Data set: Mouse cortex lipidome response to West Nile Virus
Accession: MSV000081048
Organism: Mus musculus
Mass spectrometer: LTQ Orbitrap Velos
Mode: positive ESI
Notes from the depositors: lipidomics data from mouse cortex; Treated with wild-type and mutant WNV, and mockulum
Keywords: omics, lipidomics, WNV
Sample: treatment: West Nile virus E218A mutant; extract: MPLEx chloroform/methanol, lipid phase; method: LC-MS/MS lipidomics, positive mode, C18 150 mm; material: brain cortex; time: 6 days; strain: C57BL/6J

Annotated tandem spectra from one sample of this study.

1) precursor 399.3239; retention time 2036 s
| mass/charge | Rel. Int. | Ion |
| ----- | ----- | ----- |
| 399.3253 | 100 | C27H43O2+ (precursor) |
| 381.3147 | 69 | C27H41O+ |
| 269.1896 | 19 | C19H25O+ |
| 247.2415 | 23 | C18H31+ |
| 187.1113 | 12 | C13H15O+ |
| 175.1115 | 13 | C12H15O+ |
| 173.0958 | 27 | C12H13O+ |
| 147.0801 | 16 | C10H11O+ |
| 135.1166 | 15 | C10H15+ |
| 123.1166 | 12 | C9H15+ |
| 121.0647 | 25 | C8H9O+ |
| 111.1167 | 13 | C8H15+ |
| 109.1011 | 18 | C8H13+ |
| 95.0855 | 20 | C7H11+ |
What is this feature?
Best ion formula, uncertain: C27H43O2+. Class: Steroids and steroid derivatives.

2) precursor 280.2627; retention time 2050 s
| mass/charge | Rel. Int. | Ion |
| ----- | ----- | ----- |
| 280.2628 | 100 | C18H34NO+ (precursor) |
| 263.2365 | 69 | C18H31O+ |
| 245.2258 | 46 | C18H29+ |
| 179.1791 | 6 | C13H23+ |
| 165.1634 | 7 | C12H21+ |
| 163.1477 | 5 | C12H19+ |
| 151.1478 | 5 | C11H19+ |
| 149.1321 | 5 | C11H17+ |
| 135.1165 | 5 | C10H15+ |
| 128.1067 | 6 | C7H14NO+ |
| 123.1166 | 7 | C9H15+ |
| 114.0912 | 5 | C6H12NO+ |
| 109.1010 | 9 | C8H13+ |
| 95.0854 | 8 | C7H11+ |
Which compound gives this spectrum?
The ion is C18H34NO+.

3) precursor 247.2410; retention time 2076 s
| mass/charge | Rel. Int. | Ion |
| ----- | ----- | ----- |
| 247.2413 | 100 | C18H31+ (precursor) |
| 205.1946 | 2 | C15H25+ |
| 191.1789 | 6 | C14H23+ |
| 177.1634 | 7 | C13H21+ |
| 165.1633 | 3 | C12H21+ |
| 163.1477 | 10 | C12H19+ |
| 149.1321 | 16 | C11H17+ |
| 135.1165 | 20 | C10H15+ |
| 123.1165 | 3 | C9H15+ |
| 121.1009 | 13 | C9H13+ |
| 109.1009 | 5 | C8H13+ |
| 107.0853 | 5 | C8H11+ |
| 95.0853 | 6 | C7H11+ |
| 93.0697 | 4 | C7H9+ |
Which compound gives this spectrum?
The ion is C18H31+.

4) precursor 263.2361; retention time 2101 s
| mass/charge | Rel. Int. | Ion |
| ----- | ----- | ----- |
| 263.2365 | 100 | C18H31O+ (precursor) |
| 245.2258 | 20 | C18H29+ |
| 163.1478 | 3 | C12H19+ |
| 161.1321 | 3 | C12H17+ |
| 151.1479 | 3 | C11H19+ |
| 149.1322 | 4 | C11H17+ |
| 147.1166 | 3 | C11H15+ |
| 137.1322 | 4 | C10H17+ |
| 135.1166 | 3 | C10H15+ |
| 133.1010 | 3 | C10H13+ |
| 123.1166 | 8 | C9H15+ |
| 121.1010 | 4 | C9H13+ |
| 109.1010 | 10 | C8H13+ |
| 95.0854 | 11 | C7H11+ |
What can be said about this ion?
The ion is C18H31O+. Class: Fatty Acyls.

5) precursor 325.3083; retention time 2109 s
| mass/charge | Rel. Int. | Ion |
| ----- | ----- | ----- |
| 325.3073 | 31 | C21H41O2+ (precursor) |
| 271.2626 | 100 | C17H35O2+ |
| 253.2521 | 12 | C17H33O+ |
| 149.1323 | 4 | C11H17+ |
| 139.1114 | 4 |  |
| 137.1320 | 6 | C10H17+ |
| 135.1166 | 4 |  |
| 123.1167 | 13 | C9H15+ |
| 117.0908 | 5 | C6H13O2+ |
| 111.1166 | 6 | C8H15+ |
| 109.1010 | 23 | C8H13+ |
| 103.0752 | 9 | C5H11O2+ |
| 97.1010 | 18 | C7H13+ |
| 95.0854 | 35 | C7H11+ |
What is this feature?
The ion is C21H41O2+.
Ranked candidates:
cyclobutyl heptadecanoate, CCCCCCCCCCCCCCCCC(=O)OC1CCC1 as [M+H]+ 18%
CCCCCCCCCCCCCCCCC(=O)OC(C)C(C)O as [M+H-H2O]+ 3%
other 79%

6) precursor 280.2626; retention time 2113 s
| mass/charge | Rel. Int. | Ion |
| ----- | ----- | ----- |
| 280.2627 | 100 | C18H34NO+ (precursor) |
| 263.2364 | 67 | C18H31O+ |
| 245.2257 | 43 | C18H29+ |
| 179.1790 | 6 | C13H23+ |
| 165.1634 | 7 | C12H21+ |
| 163.1477 | 5 | C12H19+ |
| 151.1478 | 5 | C11H19+ |
| 149.1322 | 6 | C11H17+ |
| 135.1165 | 5 | C10H15+ |
| 128.1067 | 5 | C7H14NO+ |
| 123.1165 | 6 | C9H15+ |
| 114.0911 | 5 | C6H12NO+ |
| 109.1010 | 9 | C8H13+ |
| 95.0854 | 8 | C7H11+ |
Which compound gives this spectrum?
The ion is C18H34NO+. Class: Fatty Acyls.

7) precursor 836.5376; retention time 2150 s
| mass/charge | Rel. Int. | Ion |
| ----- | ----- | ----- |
| 777.4672 | 14 | C43H70O10P+ |
| 749.4934 | 5 |  |
| 695.4808 | 3 |  |
| 653.4736 | 27 |  |
| 651.5332 | 18 |  |
| 342.3070 | 3 |  |
| 341.3043 | 10 | C21H41O3+ |
| 339.2869 | 3 |  |
| 310.2236 | 2 |  |
| 309.2188 | 2 |  |
| 227.1998 | 6 | C14H27O2+ |
| 184.0729 | 100 | C5H15NO4P+ |
| 95.0856 | 3 |  |
| 93.0693 | 2 |  |
What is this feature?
[M+H]+ of PS 40:6, C46H78NO10P.

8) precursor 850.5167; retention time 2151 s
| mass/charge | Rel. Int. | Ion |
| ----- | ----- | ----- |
| 665.5118 | 100 |  |
| 341.3040 | 82 | C21H41O3+ |
| 184.0728 | 91 | C5H15NO4P+ |
| 169.1005 | 22 | C13H13+ |
| 157.1010 | 21 | C12H13+ |
| 143.0853 | 26 | C11H11+ |
| 131.0851 | 35 | C10H11+ |
| 129.0694 | 26 | C10H9+ |
| 119.0851 | 24 | C9H11+ |
| 117.0694 | 34 | C9H9+ |
| 109.1010 | 21 | C8H13+ |
| 95.0851 | 21 | C7H11+ |
| 93.0695 | 23 | C7H9+ |
| 91.0540 | 25 | C7H7+ |
Best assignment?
[M+H]+ of PS 40:7;O, C46H76NO11P.

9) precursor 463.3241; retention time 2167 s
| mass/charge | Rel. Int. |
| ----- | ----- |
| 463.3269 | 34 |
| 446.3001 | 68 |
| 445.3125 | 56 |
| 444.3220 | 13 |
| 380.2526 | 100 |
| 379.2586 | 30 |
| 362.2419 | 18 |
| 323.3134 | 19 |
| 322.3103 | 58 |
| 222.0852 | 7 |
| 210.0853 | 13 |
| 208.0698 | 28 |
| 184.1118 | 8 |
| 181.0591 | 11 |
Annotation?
No confident match or formula.

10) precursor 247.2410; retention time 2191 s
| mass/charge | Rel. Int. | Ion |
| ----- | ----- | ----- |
| 247.2417 | 100 | C18H31+ (precursor) |
| 205.1949 | 5 | C15H25+ |
| 191.1792 | 10 | C14H23+ |
| 177.1635 | 13 | C13H21+ |
| 165.1635 | 5 | C12H21+ |
| 163.1479 | 20 | C12H19+ |
| 149.1323 | 32 | C11H17+ |
| 135.1167 | 44 | C10H15+ |
| 123.1167 | 6 | C9H15+ |
| 121.1011 | 30 | C9H13+ |
| 109.1011 | 11 | C8H13+ |
| 107.0855 | 14 | C8H11+ |
| 95.0855 | 13 | C7H11+ |
| 93.0699 | 10 | C7H9+ |
Which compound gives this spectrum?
The ion is C18H31+.

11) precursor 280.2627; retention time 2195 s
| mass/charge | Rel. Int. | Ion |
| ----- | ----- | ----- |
| 280.2630 | 100 | C18H34NO+ (precursor) |
| 263.2367 | 68 | C18H31O+ |
| 245.2260 | 42 | C18H29+ |
| 179.1792 | 5 | C13H23+ |
| 165.1635 | 7 | C12H21+ |
| 163.1479 | 5 | C12H19+ |
| 151.1479 | 5 | C11H19+ |
| 149.1323 | 6 | C11H17+ |
| 135.1167 | 5 | C10H15+ |
| 128.1068 | 6 | C7H14NO+ |
| 123.1167 | 6 | C9H15+ |
| 114.0913 | 5 | C6H12NO+ |
| 109.1011 | 9 | C8H13+ |
| 95.0855 | 8 | C7H11+ |
What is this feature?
The ion is C18H34NO+.

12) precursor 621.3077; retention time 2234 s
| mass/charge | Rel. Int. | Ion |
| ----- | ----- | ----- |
| 621.3099 | 100 | C33H51O7P2+ (precursor) |
| 565.2465 | 3 | C29H43O7P2+ |
| 509.1849 | 19 | C25H35O7P2+ |
| 453.1218 | 8 | C21H27O7P2+ |
| 433.1532 | 30 | C19H31O7P2+ |
| 377.0904 | 5 | C15H23O7P2+ |
| 335.1764 | 7 | C19H28O3P+ |
| 279.1142 | 13 | C15H20O3P+ |
| 271.2054 | 13 | C19H27O+ |
| 244.9970 | 3 | C5H11O7P2+ |
| 223.0516 | 9 | C11H12O3P+ |
| 215.1428 | 7 | C15H19O+ |
| 213.1633 | 3 | C16H21+ |
| 147.1166 | 5 | C11H15+ |
Identity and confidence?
Likely formula C33H50O7P2 ([M+H]+, ion C33H51O7P2+). Class: Benzene and substituted derivatives.
Ranked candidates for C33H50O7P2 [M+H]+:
CC(C)(C)c1ccc(OP2OCC3(CO2)COP(=O)(Oc2ccc(C(C)(C)C)cc2C(C)(C)C)OC3)c(C(C)(C)C)c1 30%
CC(C)(C)c1ccc(OP2(=O)OCC3(CO2)COP(=O)(c2ccc(C(C)(C)C)cc2C(C)(C)C)OC3)c(C(C)(C)C)c1 (in silico) 4%
other 66%

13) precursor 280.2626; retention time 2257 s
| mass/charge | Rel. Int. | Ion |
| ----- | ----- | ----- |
| 280.2630 | 100 | C18H34NO+ (precursor) |
| 263.2367 | 69 | C18H31O+ |
| 245.2260 | 44 | C18H29+ |
| 179.1793 | 6 | C13H23+ |
| 165.1635 | 7 | C12H21+ |
| 163.1479 | 5 | C12H19+ |
| 151.1479 | 5 | C11H19+ |
| 149.1323 | 5 | C11H17+ |
| 135.1166 | 5 | C10H15+ |
| 128.1068 | 5 | C7H14NO+ |
| 123.1167 | 7 | C9H15+ |
| 114.0912 | 5 | C6H12NO+ |
| 109.1011 | 9 | C8H13+ |
| 95.0855 | 8 | C7H11+ |
Which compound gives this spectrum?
The ion is C18H34NO+.

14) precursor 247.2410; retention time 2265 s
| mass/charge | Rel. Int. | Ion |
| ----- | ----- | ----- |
| 247.2416 | 100 | C18H31+ (precursor) |
| 205.1947 | 2 | C15H25+ |
| 191.1790 | 5 | C14H23+ |
| 177.1635 | 7 | C13H21+ |
| 165.1634 | 3 | C12H21+ |
| 163.1479 | 10 | C12H19+ |
| 149.1323 | 15 | C11H17+ |
| 135.1166 | 20 | C10H15+ |
| 123.1167 | 2 | C9H15+ |
| 121.1010 | 13 | C9H13+ |
| 109.1011 | 4 | C8H13+ |
| 107.0854 | 5 | C8H11+ |
| 95.0855 | 5 | C7H11+ |
| 93.0699 | 3 | C7H9+ |
What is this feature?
The ion is C18H31+.

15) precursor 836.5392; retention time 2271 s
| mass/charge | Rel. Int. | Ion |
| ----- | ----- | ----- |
| 749.4921 | 16 |  |
| 738.5790 | 6 |  |
| 695.4777 | 6 | C43H68O5P+ |
| 651.5333 | 38 |  |
| 509.2023 | 44 |  |
| 367.2643 | 5 |  |
| 341.3036 | 30 | C21H41O3+ |
| 207.9965 | 6 |  |
| 184.0728 | 100 |  |
| 145.1007 | 7 | C11H13+ |
| 121.0999 | 5 |  |
| 119.0855 | 6 | C9H11+ |
| 117.0691 | 7 | C9H9+ |
| 95.0854 | 6 | C7H11+ |
What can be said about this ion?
phosphatidylserine; PS 40:6; C46H78NO10P; [M+H]+.

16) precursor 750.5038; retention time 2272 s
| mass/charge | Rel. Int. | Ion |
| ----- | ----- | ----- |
| 609.4857 | 62 | C40H65O4+ |
| 341.3039 | 46 | C21H41O3+ |
| 227.1787 | 19 | C17H23+ |
| 184.0729 | 100 | C5H15NO4P+ |
| 171.1163 | 15 | C13H15+ |
| 159.1165 | 17 | C12H15+ |
| 143.0851 | 14 | C11H11+ |
| 133.1009 | 15 | C10H13+ |
| 131.0852 | 19 | C10H11+ |
| 119.0853 | 15 | C9H11+ |
| 117.0697 | 16 | C9H9+ |
| 105.0697 | 17 | C8H9+ |
| 95.0854 | 17 | C7H11+ |
| 91.0541 | 13 | C7H7+ |
Identity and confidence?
The ion is C42H73NO8P+. Class: Glycerophospholipids.

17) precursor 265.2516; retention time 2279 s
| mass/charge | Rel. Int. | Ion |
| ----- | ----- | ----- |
| 265.2520 | 100 | C18H33O+ (precursor) |
| 247.2415 | 22 | C18H31+ |
| 163.1477 | 4 | C12H19+ |
| 149.1321 | 8 | C11H17+ |
| 137.1320 | 4 | C10H17+ |
| 135.1166 | 11 | C10H15+ |
| 123.1166 | 6 | C9H15+ |
| 121.1009 | 7 | C9H13+ |
| 111.1167 | 8 | C8H15+ |
| 111.0803 | 6 | C7H11O+ |
| 109.1010 | 11 | C8H13+ |
| 97.1011 | 13 | C7H13+ |
| 97.0646 | 5 | C6H9O+ |
| 95.0854 | 13 | C7H11+ |
Best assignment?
The ion is C18H33O+.

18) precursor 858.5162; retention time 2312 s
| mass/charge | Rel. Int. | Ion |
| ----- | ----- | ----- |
| 673.5121 | 14 |  |
| 509.2033 | 6 |  |
| 207.9976 | 100 | C3H8NNaO6P+ |
| 184.0729 | 71 |  |
| 133.1008 | 7 | C10H13+ |
| 131.0851 | 6 | C10H11+ |
| 124.9991 | 5 |  |
| 120.9659 | 45 |  |
| 119.0854 | 10 | C9H11+ |
| 110.0211 | 10 | C3H5NNaO2+ |
| 105.0697 | 7 | C8H9+ |
| 95.0857 | 9 | C7H11+ |
| 93.0699 | 6 | C7H9+ |
| 91.0541 | 13 | C7H7+ |
Identity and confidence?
Likely formula C46H78NO10P ([M+Na]+, ion C46H78NNaO10P+).

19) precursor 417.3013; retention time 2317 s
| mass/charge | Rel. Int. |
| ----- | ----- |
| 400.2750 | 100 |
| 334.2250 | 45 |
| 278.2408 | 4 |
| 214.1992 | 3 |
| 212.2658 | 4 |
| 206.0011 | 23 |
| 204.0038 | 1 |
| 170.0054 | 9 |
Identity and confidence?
Unassigned.

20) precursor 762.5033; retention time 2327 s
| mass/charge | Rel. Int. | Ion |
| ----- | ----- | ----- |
| 266.2837 | 64 | C18H36N+ |
| 184.0729 | 100 | C5H15NO4P+ |
| 169.1007 | 26 | C13H13+ |
| 157.1009 | 28 | C12H13+ |
| 145.1008 | 25 | C11H13+ |
| 143.0852 | 40 | C11H11+ |
| 131.0852 | 53 | C10H11+ |
| 129.0696 | 35 | C10H9+ |
| 119.0853 | 33 | C9H11+ |
| 117.0697 | 51 | C9H9+ |
| 105.0696 | 29 | C8H9+ |
| 95.0854 | 21 | C7H11+ |
| 93.0698 | 31 | C7H9+ |
| 91.0541 | 40 | C7H7+ |
Which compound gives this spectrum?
The ion is C43H73NO8P+.
